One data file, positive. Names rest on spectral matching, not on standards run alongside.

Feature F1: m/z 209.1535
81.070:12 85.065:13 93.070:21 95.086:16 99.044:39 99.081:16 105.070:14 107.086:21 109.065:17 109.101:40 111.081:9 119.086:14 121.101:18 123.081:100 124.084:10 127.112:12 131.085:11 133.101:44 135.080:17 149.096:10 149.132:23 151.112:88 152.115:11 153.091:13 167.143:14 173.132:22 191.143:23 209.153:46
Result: Composition C13H21O2+; not identified further. Estimated probability 1.00. RT = 155 s.
Peak assignments: 209.153 C13H21O2+ precursor; 191.143 C13H19O+ (loss of H2O); 173.132 C13H17+ (loss of 2 H2O); 167.143 C11H19O+ (loss of C2H2O); 153.091 C9H13O2+ (loss of C4H8); 151.112 C10H15O+ (loss of C3H6O); 149.132 C11H17+ (loss of C2H4O2); 149.096 C10H13O+ (loss of C3H8O); 135.080 C9H11O+ (loss of C4H10O); 133.101 C10H13+ (loss of C3H8O2); 131.085 C10H11+ (loss of C3H10O2); 127.112 C8H15O+ (loss of C5H6O); 123.081 C8H11O+ (loss of C5H10O); 121.101 C9H13+ (loss of C4H8O2); 119.086 C9H11+ (loss of C4H10O2); 111.081 C7H11O+ (loss of C6H10O); 109.101 C8H13+; 109.065 C7H9O+; 107.086 C8H11+; 105.070 C8H9+; 99.081 C6H11O+; 99.044 C5H7O2+; 95.086 C7H11+; 93.070 C7H9+; 85.065 C5H9O+; 81.070 C6H9+

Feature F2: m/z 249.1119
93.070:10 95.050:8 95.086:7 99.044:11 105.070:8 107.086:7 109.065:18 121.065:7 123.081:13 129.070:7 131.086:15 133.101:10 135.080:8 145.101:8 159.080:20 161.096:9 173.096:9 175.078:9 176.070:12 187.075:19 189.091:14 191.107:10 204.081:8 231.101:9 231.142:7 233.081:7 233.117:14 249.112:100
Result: Composition C14H17O4+; not identified further. Estimated probability 0.99. RT = 157 s.
Peak assignments: 249.112 C14H17O4+ precursor; 233.081 C13H13O4+ (loss of CH4); 231.101 C14H15O3+ (loss of H2O); 191.107 C12H15O2+ (loss of C2H2O2); 189.091 C12H13O2+ (loss of C2H4O2); 187.075 C12H11O2+ (loss of C2H6O2); 173.096 C12H13O+ (loss of C2H4O3); 161.096 C11H13O+ (loss of C3H4O3); 159.080 C11H11O+ (loss of C3H6O3); 145.101 C11H13+; 135.080 C9H11O+; 133.101 C10H13+; 131.086 C10H11+; 129.070 C10H9+; 123.081 C8H11O+; 121.065 C8H9O+; 109.065 C7H9O+; 107.086 C8H11+; 105.070 C8H9+; 99.044 C5H7O2+; 95.086 C7H11+; 95.050 C6H7O+; 93.070 C7H9+

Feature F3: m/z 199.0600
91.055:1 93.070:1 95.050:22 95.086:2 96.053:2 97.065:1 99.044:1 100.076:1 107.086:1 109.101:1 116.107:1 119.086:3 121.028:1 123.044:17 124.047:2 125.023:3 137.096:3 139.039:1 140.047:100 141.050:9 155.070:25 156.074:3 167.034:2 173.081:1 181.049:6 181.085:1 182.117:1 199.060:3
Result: Neutral formula C9H10O5 ([M+H]+); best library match Syringic acid, SMILES COc1cc(C(=O)O)cc(OC)c1O. RT = 157 s.
Peak assignments: 199.060 C9H11O5+ precursor; 181.049 C9H9O4+ (loss of H2O); 167.034 C8H7O4+ (loss of CH4O); 155.070 C8H11O3+ (loss of CO2); 140.047 C7H8O3+•; 139.039 C7H7O3+ (loss of C2H4O2); 125.023 C6H5O3+ (loss of C3H6O2); 123.044 C7H7O2+ (loss of C2H4O3); 121.028 C7H5O2+ (loss of C2H6O3); 97.065 C6H9O+; 95.050 C6H7O+

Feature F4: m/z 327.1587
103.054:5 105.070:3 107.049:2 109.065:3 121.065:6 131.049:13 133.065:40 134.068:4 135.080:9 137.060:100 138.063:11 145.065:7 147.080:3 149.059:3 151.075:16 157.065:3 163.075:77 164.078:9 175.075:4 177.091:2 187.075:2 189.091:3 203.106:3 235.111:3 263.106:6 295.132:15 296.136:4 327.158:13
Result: Composition C20H23O4+; not identified further. Estimated probability 1.00. RT = 159 s.
Peak assignments: 327.158 C20H23O4+ precursor; 295.132 C19H19O3+ (loss of CH4O); 263.106 C18H15O2+ (loss of C2H8O2); 163.075 C10H11O2+; 151.075 C9H11O2+; 145.065 C10H9O+; 137.060 C8H9O2+; 135.080 C9H11O+; 133.065 C9H9O+; 131.049 C9H7O+; 121.065 C8H9O+; 103.054 C8H7+

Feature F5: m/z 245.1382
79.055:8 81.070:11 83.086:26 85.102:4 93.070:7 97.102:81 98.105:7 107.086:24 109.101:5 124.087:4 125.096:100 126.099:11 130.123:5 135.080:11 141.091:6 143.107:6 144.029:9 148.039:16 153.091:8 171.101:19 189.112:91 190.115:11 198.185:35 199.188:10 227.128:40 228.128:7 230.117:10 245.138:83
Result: Composition C12H21O5+; not identified further. Estimated probability 0.99. RT = 162 s.
Peak assignments: 245.138 C12H21O5+ precursor; 227.128 C12H19O4+ (loss of H2O); 189.112 C9H17O4+ (loss of C3H4O); 171.101 C9H15O3+ (loss of C3H6O2); 153.091 C9H13O2+ (loss of C3H8O3); 143.107 C8H15O2+; 141.091 C8H13O2+; 135.080 C9H11O+; 125.096 C8H13O+; 109.101 C8H13+; 107.086 C8H11+; 97.102 C7H13+; 93.070 C7H9+; 83.086 C6H11+; 81.070 C6H9+; 79.055 C6H7+

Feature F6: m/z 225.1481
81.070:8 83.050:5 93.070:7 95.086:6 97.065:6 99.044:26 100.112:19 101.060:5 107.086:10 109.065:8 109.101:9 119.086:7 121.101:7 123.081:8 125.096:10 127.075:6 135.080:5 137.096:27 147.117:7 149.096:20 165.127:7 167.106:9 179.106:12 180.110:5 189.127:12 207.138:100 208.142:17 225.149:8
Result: Composition C13H21O3+; not identified further. Estimated probability 1.00. RT = 164 s.
Peak assignments: 225.149 C13H21O3+ precursor; 207.138 C13H19O2+ (loss of H2O); 189.127 C13H17O+ (loss of 2 H2O); 179.106 C11H15O2+ (loss of C2H6O); 167.106 C10H15O2+ (loss of C3H6O); 165.127 C11H17O+ (loss of C2H4O2); 149.096 C10H13O+ (loss of C3H8O2); 147.117 C11H15+ (loss of C2H6O3); 137.096 C9H13O+ (loss of C4H8O2); 135.080 C9H11O+ (loss of C4H10O2); 127.075 C7H11O2+ (loss of C6H10O); 125.096 C8H13O+; 123.081 C8H11O+; 121.101 C9H13+; 119.086 C9H11+; 109.101 C8H13+; 109.065 C7H9O+; 107.086 C8H11+; 101.060 C5H9O2+; 99.044 C5H7O2+; 97.065 C6H9O+; 95.086 C7H11+; 93.070 C7H9+; 83.050 C5H7O+; 81.070 C6H9+

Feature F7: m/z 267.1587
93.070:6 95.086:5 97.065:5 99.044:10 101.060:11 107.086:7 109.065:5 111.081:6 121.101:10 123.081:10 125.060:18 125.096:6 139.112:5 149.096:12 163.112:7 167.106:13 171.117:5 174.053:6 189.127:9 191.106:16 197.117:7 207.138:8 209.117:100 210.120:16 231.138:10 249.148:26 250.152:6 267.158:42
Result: Composition C15H23O4+; not identified further. Estimated probability 1.00. RT = 165 s.
Peak assignments: 267.158 C15H23O4+ precursor; 249.148 C15H21O3+ (loss of H2O); 231.138 C15H19O2+ (loss of 2 H2O); 209.117 C12H17O3+ (loss of C3H6O); 207.138 C13H19O2+ (loss of C2H4O2); 197.117 C11H17O3+ (loss of C4H6O); 191.106 C12H15O2+ (loss of C3H8O2); 189.127 C13H17O+ (loss of C2H6O3); 171.117 C13H15+ (loss of C2H8O4); 167.106 C10H15O2+; 163.112 C11H15O+; 149.096 C10H13O+; 139.112 C9H15O+; 125.096 C8H13O+; 125.060 C7H9O2+; 123.081 C8H11O+; 121.101 C9H13+; 111.081 C7H11O+; 109.065 C7H9O+; 107.086 C8H11+; 101.060 C5H9O2+; 99.044 C5H7O2+; 97.065 C6H9O+; 95.086 C7H11+; 93.070 C7H9+

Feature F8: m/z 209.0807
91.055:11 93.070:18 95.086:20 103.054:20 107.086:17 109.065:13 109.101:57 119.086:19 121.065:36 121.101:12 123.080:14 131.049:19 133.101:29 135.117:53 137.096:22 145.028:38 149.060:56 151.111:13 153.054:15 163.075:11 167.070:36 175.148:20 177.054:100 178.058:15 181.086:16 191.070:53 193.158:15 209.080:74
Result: Composition C11H13O4+; not identified further. Estimated probability 1.00. RT = 166 s.
Peak assignments: 209.080 C11H13O4+ precursor; 191.070 C11H11O3+ (loss of H2O); 181.086 C10H13O3+ (loss of CO); 177.054 C10H9O3+ (loss of CH4O); 167.070 C9H11O3+ (loss of C2H2O); 163.075 C10H11O2+ (loss of CH2O2); 153.054 C8H9O3+ (loss of C3H4O); 149.060 C9H9O2+ (loss of C2H4O2); 145.028 C9H5O2+ (loss of C2H8O2); 137.096 C9H13O+ (loss of C2O3); 131.049 C9H7O+ (loss of C2H6O3); 123.080 C8H11O+ (loss of C3H2O3); 121.101 C9H13+ (loss of C2O4); 121.065 C8H9O+ (loss of C3H4O3); 119.086 C9H11+ (loss of C2H2O4); 109.101 C8H13+ (loss of C3O4); 109.065 C7H9O+; 107.086 C8H11+; 103.054 C8H7+; 95.086 C7H11+; 93.070 C7H9+; 91.055 C7H7+

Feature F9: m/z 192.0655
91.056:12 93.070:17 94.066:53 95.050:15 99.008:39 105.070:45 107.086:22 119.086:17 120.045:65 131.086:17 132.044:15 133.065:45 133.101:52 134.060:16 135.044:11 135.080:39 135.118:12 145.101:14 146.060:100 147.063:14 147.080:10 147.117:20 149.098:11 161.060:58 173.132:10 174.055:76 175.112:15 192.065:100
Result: C10H10NO3+; most likely C10H9NO3 as [M+H]+. No structure assigned. Estimated probability 0.75. RT = 173 s.
Peak assignments: 192.065 C10H10NO3+ precursor; 174.055 C10H8NO2+ (loss of H2O); 146.060 C9H8NO+ (loss of CH2O2); 135.044 C8H7O2+ (loss of C2H3NO); 134.060 C8H8NO+ (loss of C2H2O2); 133.065 C9H9O+ (loss of CHNO2); 132.044 C8H6NO+ (loss of C2H4O2); 120.045 C7H6NO+ (loss of C3H4O2); 105.070 C8H9+ (loss of C2HNO3); 99.008 C4H3O3+ (loss of C6H7N); 95.050 C6H7O+ (loss of C4H3NO2); 94.066 C6H8N+ (loss of C4H2O3); 93.070 C7H9+ (loss of C3HNO3)
Candidates for C10H9NO3 [M+H]+, with the chance of each: 4-anilino-4-oxobut-2-enoic acid, O=C(O)C=CC(=O)Nc1ccccc1, p=0.24; not listed, p=0.76

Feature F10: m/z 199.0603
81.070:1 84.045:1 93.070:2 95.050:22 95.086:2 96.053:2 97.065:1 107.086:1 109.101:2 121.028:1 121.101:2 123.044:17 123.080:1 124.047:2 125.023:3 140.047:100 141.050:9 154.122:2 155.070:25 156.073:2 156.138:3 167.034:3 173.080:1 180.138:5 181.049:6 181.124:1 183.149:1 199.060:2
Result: Level 3: C9H10O5 | [M+H]+ | Syringic acid or isomer | COc1cc(C(=O)O)cc(OC)c1O. RT = 175 s.
Peak assignments: 199.060 C9H11O5+ precursor; 181.049 C9H9O4+ (loss of H2O); 167.034 C8H7O4+ (loss of CH4O); 155.070 C8H11O3+ (loss of CO2); 140.047 C7H8O3+•; 125.023 C6H5O3+ (loss of C3H6O2); 123.044 C7H7O2+ (loss of C2H4O3); 121.028 C7H5O2+ (loss of C2H6O3); 97.065 C6H9O+; 95.050 C6H7O+

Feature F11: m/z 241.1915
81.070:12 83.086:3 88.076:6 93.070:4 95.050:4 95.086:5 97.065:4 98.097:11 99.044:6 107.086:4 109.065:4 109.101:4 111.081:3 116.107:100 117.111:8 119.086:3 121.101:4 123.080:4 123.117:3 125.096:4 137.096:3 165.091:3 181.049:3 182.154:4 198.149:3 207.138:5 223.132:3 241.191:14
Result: C13H25N2O2+; most likely C13H24N2O2 as [M+H]+. No structure assigned. Estimated probability 0.94. RT = 175 s.
Peak assignments: 241.191 C13H25N2O2+ precursor; 125.096 C8H13O+; 123.080 C8H11O+; 116.107 C6H14NO+; 109.065 C7H9O+; 107.086 C8H11+; 99.044 C5H7O2+; 98.097 C6H12N+; 95.086 C7H11+; 88.076 C4H10NO+; 81.070 C6H9+

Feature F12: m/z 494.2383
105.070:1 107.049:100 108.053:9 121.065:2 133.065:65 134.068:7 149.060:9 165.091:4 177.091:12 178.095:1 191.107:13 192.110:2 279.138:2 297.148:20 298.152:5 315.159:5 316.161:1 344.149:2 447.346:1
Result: Level 2: 1,7-bis(4-hydroxyphenyl)-5-[(2R,3R,4S,5S,6R)-3,4,5-trihydroxy-6-(hydroxymethyl)oxan-2-yl]oxyheptan-3-one | C25H32O9 | [M+NH4]+ | O=C(CCc1ccc(O)cc1)CC(CCc1ccc(O)cc1)OC1OC(CO)C(O)C(O)C1O Stereochemistry is not determined. RT = 176 s.
Peak assignments: 315.159 C19H23O4+; 297.148 C19H21O3+; 191.107 C12H15O2+; 177.091 C11H13O2+; 165.091 C10H13O2+; 149.060 C9H9O2+; 133.065 C9H9O+; 121.065 C8H9O+; 107.049 C7H7O+; 105.070 C8H9+

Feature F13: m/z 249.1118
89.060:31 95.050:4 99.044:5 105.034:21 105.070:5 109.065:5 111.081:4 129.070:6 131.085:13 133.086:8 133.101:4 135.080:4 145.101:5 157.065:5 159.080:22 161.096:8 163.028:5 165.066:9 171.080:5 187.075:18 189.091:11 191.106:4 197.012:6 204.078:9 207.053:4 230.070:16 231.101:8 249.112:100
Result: Composition C14H17O4+; not identified further. Estimated probability 0.99. RT = 178 s.
Peak assignments: 249.112 C14H17O4+ precursor; 231.101 C14H15O3+ (loss of H2O); 204.078 C12H12O3+•; 191.106 C12H15O2+ (loss of C2H2O2); 189.091 C12H13O2+ (loss of C2H4O2); 187.075 C12H11O2+ (loss of C2H6O2); 171.080 C12H11O+ (loss of C2H6O3); 161.096 C11H13O+ (loss of C3H4O3); 159.080 C11H11O+ (loss of C3H6O3); 157.065 C11H9O+ (loss of C3H8O3); 145.101 C11H13+; 135.080 C9H11O+; 133.101 C10H13+; 131.085 C10H11+; 129.070 C10H9+; 111.081 C7H11O+; 109.065 C7H9O+; 105.070 C8H9+; 105.034 C7H5O+; 99.044 C5H7O2+; 95.050 C6H7O+

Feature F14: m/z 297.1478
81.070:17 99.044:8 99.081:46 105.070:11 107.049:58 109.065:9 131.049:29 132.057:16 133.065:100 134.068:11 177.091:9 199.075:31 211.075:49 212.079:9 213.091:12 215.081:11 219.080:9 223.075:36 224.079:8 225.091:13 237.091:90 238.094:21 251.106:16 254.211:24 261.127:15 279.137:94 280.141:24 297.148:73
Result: C19H21O3+; most likely C19H20O3 as [M+H]+. No structure assigned. Estimated probability 0.96. RT = 180 s.
Peak assignments: 297.148 C19H21O3+ precursor; 279.137 C19H19O2+ (loss of H2O); 261.127 C19H17O+ (loss of 2 H2O); 251.106 C17H15O2+ (loss of C2H6O); 237.091 C16H13O2+ (loss of C3H8O); 225.091 C15H13O2+ (loss of C4H8O); 223.075 C15H11O2+ (loss of C4H10O); 219.080 C16H11O+ (loss of C3H10O2); 213.091 C14H13O2+ (loss of C5H8O); 211.075 C14H11O2+ (loss of C5H10O); 199.075 C13H11O2+ (loss of C6H10O); 177.091 C11H13O2+; 133.065 C9H9O+; 132.057 C9H8O+•; 131.049 C9H7O+; 109.065 C7H9O+; 107.049 C7H7O+; 105.070 C8H9+; 99.081 C6H11O+; 99.044 C5H7O2+; 81.070 C6H9+

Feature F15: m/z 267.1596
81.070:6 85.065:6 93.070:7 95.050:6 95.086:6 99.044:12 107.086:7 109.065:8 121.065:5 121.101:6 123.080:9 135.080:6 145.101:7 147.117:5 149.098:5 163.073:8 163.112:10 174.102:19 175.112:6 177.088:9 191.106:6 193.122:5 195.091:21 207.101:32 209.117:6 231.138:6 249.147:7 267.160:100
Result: Composition C15H23O4+; not identified further. Estimated probability 0.99. RT = 183 s.
Peak assignments: 267.160 C15H23O4+ precursor; 249.147 C15H21O3+ (loss of H2O); 231.138 C15H19O2+ (loss of 2 H2O); 209.117 C12H17O3+ (loss of C3H6O); 207.101 C12H15O3+ (loss of C3H8O); 193.122 C12H17O2+ (loss of C3H6O2); 191.106 C12H15O2+ (loss of C3H8O2); 175.112 C12H15O+ (loss of C3H8O3); 163.112 C11H15O+; 147.117 C11H15+; 145.101 C11H13+; 135.080 C9H11O+; 123.080 C8H11O+; 121.101 C9H13+; 121.065 C8H9O+; 109.065 C7H9O+; 107.086 C8H11+; 99.044 C5H7O2+; 95.086 C7H11+; 95.050 C6H7O+; 93.070 C7H9+; 85.065 C5H9O+; 81.070 C6H9+

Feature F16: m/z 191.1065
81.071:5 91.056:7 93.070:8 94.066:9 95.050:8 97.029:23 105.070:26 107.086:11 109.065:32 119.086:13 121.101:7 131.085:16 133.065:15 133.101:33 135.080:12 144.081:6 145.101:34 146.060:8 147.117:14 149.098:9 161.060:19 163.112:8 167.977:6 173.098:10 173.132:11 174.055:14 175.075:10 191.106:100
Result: Formula only (level 4): ion C12H15O2+; adduct uncertain. RT = 186 s.
Peak assignments: 191.106 C12H15O2+ precursor; 175.075 C11H11O2+ (loss of CH4); 163.112 C11H15O+ (loss of CO); 161.060 C10H9O2+ (loss of C2H6); 147.117 C11H15+ (loss of CO2); 145.101 C11H13+ (loss of CH2O2); 135.080 C9H11O+ (loss of C3H4O); 133.101 C10H13+ (loss of C2H2O2); 133.065 C9H9O+ (loss of C3H6O); 131.085 C10H11+ (loss of C2H4O2); 121.101 C9H13+ (loss of C3H2O2); 119.086 C9H11+ (loss of C3H4O2); 109.065 C7H9O+ (loss of C5H6O); 107.086 C8H11+ (loss of C4H4O2); 105.070 C8H9+ (loss of C4H6O2); 97.029 C5H5O2+ (loss of C7H10); 95.050 C6H7O+ (loss of C6H8O); 93.070 C7H9+ (loss of C5H6O2)

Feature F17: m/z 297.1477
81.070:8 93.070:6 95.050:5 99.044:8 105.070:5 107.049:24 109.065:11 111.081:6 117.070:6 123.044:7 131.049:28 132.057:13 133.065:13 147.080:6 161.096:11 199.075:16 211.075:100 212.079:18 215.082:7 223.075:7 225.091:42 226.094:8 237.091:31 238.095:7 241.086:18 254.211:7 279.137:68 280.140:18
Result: C19H21O3+; most likely C19H20O3 as [M+H]+. No structure assigned. Estimated probability 0.98. RT = 187 s.
Peak assignments: 279.137 C19H19O2+ (loss of H2O); 241.086 C15H13O3+ (loss of C4H8); 237.091 C16H13O2+ (loss of C3H8O); 225.091 C15H13O2+ (loss of C4H8O); 223.075 C15H11O2+ (loss of C4H10O); 211.075 C14H11O2+ (loss of C5H10O); 199.075 C13H11O2+ (loss of C6H10O); 161.096 C11H13O+; 147.080 C10H11O+; 133.065 C9H9O+; 132.057 C9H8O+•; 131.049 C9H7O+; 123.044 C7H7O2+; 117.070 C9H9+; 111.081 C7H11O+; 109.065 C7H9O+; 107.049 C7H7O+; 105.070 C8H9+; 99.044 C5H7O2+; 95.050 C6H7O+; 93.070 C7H9+; 81.070 C6H9+
Candidates for C19H20O3 [M+H]+, with the chance of each: Acerogenin L, O=C1CCCCc2ccc(cc2)Oc2cc(ccc2O)CC1, p=0.06; Oc1ccc2cc1Oc1ccc(cc1)CCC(O)CCC=C2 (in silico), p=0.04; not listed, p=0.90

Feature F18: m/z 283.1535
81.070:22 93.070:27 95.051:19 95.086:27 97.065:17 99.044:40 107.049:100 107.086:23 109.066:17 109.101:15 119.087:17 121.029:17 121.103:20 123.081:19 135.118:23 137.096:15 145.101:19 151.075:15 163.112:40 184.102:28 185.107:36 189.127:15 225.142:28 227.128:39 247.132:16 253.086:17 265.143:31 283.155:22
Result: C15H23O5+; most likely C15H22O5 as [M+H]+. No structure assigned. Estimated probability 0.91. RT = 190 s.
Peak assignments: 283.155 C15H23O5+ precursor; 265.143 C15H21O4+ (loss of H2O); 247.132 C15H19O3+ (loss of 2 H2O); 227.128 C12H19O4+ (loss of C3H4O); 189.127 C13H17O+ (loss of C2H6O4); 163.112 C11H15O+; 151.075 C9H11O2+; 145.101 C11H13+; 137.096 C9H13O+; 123.081 C8H11O+; 121.029 C7H5O2+; 109.101 C8H13+; 107.086 C8H11+; 107.049 C7H7O+; 99.044 C5H7O2+; 97.065 C6H9O+; 95.086 C7H11+; 93.070 C7H9+; 81.070 C6H9+

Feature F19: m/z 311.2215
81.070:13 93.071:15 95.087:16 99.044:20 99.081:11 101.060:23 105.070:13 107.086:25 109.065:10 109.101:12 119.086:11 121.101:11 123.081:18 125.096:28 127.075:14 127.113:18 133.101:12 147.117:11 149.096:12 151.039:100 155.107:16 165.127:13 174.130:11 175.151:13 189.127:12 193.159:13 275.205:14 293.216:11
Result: Composition C18H31O4+; not identified further. Estimated probability 0.99. RT = 194 s.
Peak assignments: 193.159 C13H21O+; 165.127 C11H17O+; 155.107 C9H15O2+; 151.039 C8H7O3+; 149.096 C10H13O+; 147.117 C11H15+; 133.101 C10H13+; 127.075 C7H11O2+; 125.096 C8H13O+; 123.081 C8H11O+; 121.101 C9H13+; 119.086 C9H11+; 109.101 C8H13+; 109.065 C7H9O+; 107.086 C8H11+; 105.070 C8H9+; 101.060 C5H9O2+; 99.081 C6H11O+; 99.044 C5H7O2+; 81.070 C6H9+

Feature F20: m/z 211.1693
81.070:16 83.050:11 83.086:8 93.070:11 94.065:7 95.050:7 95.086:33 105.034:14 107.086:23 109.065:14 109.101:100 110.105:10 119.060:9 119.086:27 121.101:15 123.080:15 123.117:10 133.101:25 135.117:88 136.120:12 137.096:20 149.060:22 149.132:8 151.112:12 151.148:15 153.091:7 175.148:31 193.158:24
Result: Composition C13H23O2+; not identified further. Estimated probability 1.00. RT = 195 s.
Peak assignments: 193.158 C13H21O+ (loss of H2O); 175.148 C13H19+ (loss of 2 H2O); 153.091 C9H13O2+ (loss of C4H10); 151.148 C11H19+ (loss of C2H4O2); 151.112 C10H15O+ (loss of C3H8O); 149.132 C11H17+ (loss of C2H6O2); 137.096 C9H13O+ (loss of C4H10O); 135.117 C10H15+ (loss of C3H8O2); 133.101 C10H13+ (loss of C3H10O2); 123.117 C9H15+ (loss of C4H8O2); 123.080 C8H11O+ (loss of C5H12O); 121.101 C9H13+ (loss of C4H10O2); 109.101 C8H13+; 109.065 C7H9O+; 107.086 C8H11+; 95.086 C7H11+; 95.050 C6H7O+; 93.070 C7H9+; 83.086 C6H11+; 83.050 C5H7O+; 81.070 C6H9+

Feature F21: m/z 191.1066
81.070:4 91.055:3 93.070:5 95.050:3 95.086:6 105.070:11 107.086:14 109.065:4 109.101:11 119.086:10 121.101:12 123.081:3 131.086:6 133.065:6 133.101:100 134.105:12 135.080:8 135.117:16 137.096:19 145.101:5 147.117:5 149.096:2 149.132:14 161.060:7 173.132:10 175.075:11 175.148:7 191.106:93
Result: Composition C12H15O2+; not identified further. Estimated probability 1.00. RT = 197 s.
Peak assignments: 191.106 C12H15O2+ precursor; 175.075 C11H11O2+ (loss of CH4); 161.060 C10H9O2+ (loss of C2H6); 147.117 C11H15+ (loss of CO2); 145.101 C11H13+ (loss of CH2O2); 137.096 C9H13O+ (loss of C3H2O); 135.117 C10H15+ (loss of C2O2); 135.080 C9H11O+ (loss of C3H4O); 133.101 C10H13+ (loss of C2H2O2); 133.065 C9H9O+ (loss of C3H6O); 131.086 C10H11+ (loss of C2H4O2); 121.101 C9H13+ (loss of C3H2O2); 119.086 C9H11+ (loss of C3H4O2); 109.101 C8H13+ (loss of C4H2O2); 107.086 C8H11+ (loss of C4H4O2); 105.070 C8H9+ (loss of C4H6O2); 95.086 C7H11+ (loss of C5H4O2); 93.070 C7H9+ (loss of C5H6O2)

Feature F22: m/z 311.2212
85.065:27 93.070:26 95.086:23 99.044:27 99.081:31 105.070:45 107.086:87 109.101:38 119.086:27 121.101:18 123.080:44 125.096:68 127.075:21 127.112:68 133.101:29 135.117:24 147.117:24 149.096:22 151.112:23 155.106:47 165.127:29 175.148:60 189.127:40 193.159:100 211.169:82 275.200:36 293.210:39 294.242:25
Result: Composition C18H31O4+; not identified further. Estimated probability 1.00. RT = 205 s.
Peak assignments: 293.210 C18H29O3+ (loss of H2O); 275.200 C18H27O2+ (loss of 2 H2O); 211.169 C13H23O2+; 193.159 C13H21O+; 175.148 C13H19+; 165.127 C11H17O+; 155.106 C9H15O2+; 151.112 C10H15O+; 149.096 C10H13O+; 147.117 C11H15+; 135.117 C10H15+; 133.101 C10H13+; 127.112 C8H15O+; 127.075 C7H11O2+; 125.096 C8H13O+; 123.080 C8H11O+; 121.101 C9H13+; 119.086 C9H11+; 109.101 C8H13+; 107.086 C8H11+; 105.070 C8H9+; 99.081 C6H11O+; 99.044 C5H7O2+; 95.086 C7H11+; 93.070 C7H9+; 85.065 C5H9O+

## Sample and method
Species named by the depositors: Bike
MS platform: Q Exactive
Study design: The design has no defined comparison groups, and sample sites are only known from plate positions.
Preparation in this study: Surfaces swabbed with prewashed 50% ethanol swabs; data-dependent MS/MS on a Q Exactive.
Material: swab of bike, helmet or lock surface
Setting: bike and helmet surfaces
Extract: 50% ethanol swab
Project: Wide MS Course Human Habitat Group 1
Repository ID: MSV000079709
